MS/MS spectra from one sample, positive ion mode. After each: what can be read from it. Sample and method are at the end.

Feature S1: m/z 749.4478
105.0698 <61> <C8H9+>, 120.0807 <1000> <C8H10N+>, 174.1276 <341> <C12H16N+>, 188.1428 <261> <C13H18N+>, 220.0969 <71> <C12H14NO3+>, 242.2108 <76> <C14H28NO2+>, 274.1433 <95> <C16H20NO3+>, 305.1859 <329> <C17H25N2O3+>, 359.2321 <103> <C21H31N2O3+>, 387.2307 <158>, 389.2780 <188>, 457.3428 <88> <C28H45N2O3+>, 485.3399 <72>, 721.4576 <281>
Likely formula C42H60N4O8 ([M+H]+, ion C42H61N4O8+). Class: Peptidomimetics. (p = 0.93). tR 7.1 min.

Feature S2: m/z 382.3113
79.0546 <39>, 81.0700 <160> <C6H9+>, 93.0702 <31>, 95.0855 <109> <C7H11+>, 105.0700 <1000> <C8H9+>, 109.1013 <82> <C8H13+>, 120.0809 <52> <C8H10N+>, 122.0965 <625> <C8H12N+>, 123.1170 <43> <C9H15+>, 131.0856 <26>, 135.1165 <28>, 148.0757 <47> <C9H10NO+>, 190.1234 <35>, 382.3124 <26> <precursor>
Likely formula C26H39NO ([M+H]+, ion C26H40NO+). Class: Fatty Acyls. (p = 0.96). tR 7.2 min.

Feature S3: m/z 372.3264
79.0545 <178> <C6H7+>, 81.0700 <174> <C6H9+>, 88.1122 <1000> <C5H14N+>, 91.0543 <183> <C7H7+>, 93.0699 <193> <C7H9+>, 95.0855 <128> <C7H11+>, 105.0700 <222> <C8H9+>, 107.0854 <112> <C8H11+>, 119.0854 <216> <C9H11+>, 131.0858 <156> <C10H11+>, 133.1014 <180> <C10H13+>, 147.1173 <104> <C11H15+>, 159.1164 <99> <C12H15+>, 372.3261 <167> <precursor>
The ion is C25H42NO+. Class: Fatty Acyls. (p = 1.00). tR 7.3 min.
Ranked candidates: amylamine-C20:5, CCC=CCC=CCC=CCC=CCC=CCCCC(=O)NCCCCC as [M+H]+: 7%; CCCCCNC(=O)CCCC=CCC=CCC=CC=CC(O)CCCCC as [M+H-H2O]+ (in silico): 6%; none of these: 87%

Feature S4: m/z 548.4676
81.0701 <22> <C6H9+>, 83.0856 <21> <C6H11+>, 95.0492 <48> <C6H7O+>, 95.0856 <25> <C7H11+>, 97.1014 <16> <C7H13+>, 111.0442 <19> <C6H7O2+>, 111.0804 <22> <C7H11O+>, 112.0758 <38> <C6H10NO+>, 138.0550 <75> <C7H8NO2+>, 154.0863 <379> <C8H12NO2+>, 512.4468 <45> <C34H58NO2+ (loss of 2 H2O)>, 513.4304 <193> <C34H57O3+ (loss of H2O + NH3)>, 530.4571 <372> <C34H60NO3+ (loss of H2O)>, 548.4673 <1000> <precursor>
The ion is C34H62NO4+. (p = 0.91). tR 7.6 min.

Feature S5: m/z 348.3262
79.0544 <52> <C6H7+>, 81.0700 <297> <C6H9+>, 88.1122 <1000> <C5H14N+>, 95.0856 <260> <C7H11+>, 107.0856 <68> <C8H11+>, 109.1011 <152> <C8H13+>, 121.1014 <67> <C9H13+>, 123.1165 <90> <C9H15+>, 156.1385 <58> <C9H18NO+>, 184.1695 <78> <C11H22NO+>, 198.1853 <65> <C12H24NO+>, 212.2008 <55> <C13H26NO+>, 226.2173 <57> <C14H28NO+>, 348.3262 <142> <precursor>
The ion is C23H42NO+. Class: Fatty Acyls. (p = 1.00). tR 7.4 min.

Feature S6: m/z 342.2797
80.9480 <22>, 87.9771 <29>, 105.0700 <672> <C8H9+>, 161.9612 <17>, 173.9888 <32>, 197.0732 <17>, 238.2166 <64> <C15H28NO+>, 249.8017 <16>, 250.2162 <20>, 273.7092 <17>, 301.0734 <21>, 314.2848 <130> <C22H36N+ (loss of CO)>, 342.2794 <1000> <precursor>
The ion is C23H36NO+. (p = 0.95). tR 7.5 min.

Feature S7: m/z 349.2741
95.0856 <28>, 105.0700 <22>, 109.0649 <40> <C7H9O+>, 123.0805 <68> <C8H11O+>, 179.1430 <1000> <C12H19O+>, 193.1589 <29>, 331.2627 <46> <C22H35O2+ (loss of H2O)>, 349.2739 <847> <precursor>
The ion is C22H37O3+. (p = 1.00). tR 7.0 min.

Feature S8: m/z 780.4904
86.0966 <144> <C5H12N+>, 120.0808 <1000> <C8H10N+>, 188.1435 <507> <C13H18N+>, 234.1487 <62> <C14H20NO2+>, 256.2266 <117> <C15H30NO2+>, 288.1599 <121> <C17H22NO3+>, 305.1860 <285> <C17H25N2O3+>, 333.1821 <61> <C18H25N2O4+>, 373.2489 <138> <C22H33N2O3+>, 401.2448 <114> <C23H33N2O4+>, 403.2939 <165>, 471.3586 <63> <C29H47N2O3+>, 588.3986 <94> <C28H54N5O8+>, 735.4694 <344> <C42H63N4O7+ (loss of CH3NO)>
Likely formula C43H62N4O8 ([M+NH4]+, ion C43H66N5O8+). Class: Peptidomimetics. (p = 0.96). tR 7.5 min.

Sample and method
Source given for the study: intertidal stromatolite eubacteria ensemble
Instrument: Q Exactive
Preparation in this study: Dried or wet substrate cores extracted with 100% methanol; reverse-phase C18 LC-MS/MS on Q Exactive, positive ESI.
This injection: material: stromatolite substrate core; extract: methanol (100%); time: day 2; core depth: bottom; method: C18 reverse phase, positive ESI, Q Exactive; setting: Middle of pool
Study: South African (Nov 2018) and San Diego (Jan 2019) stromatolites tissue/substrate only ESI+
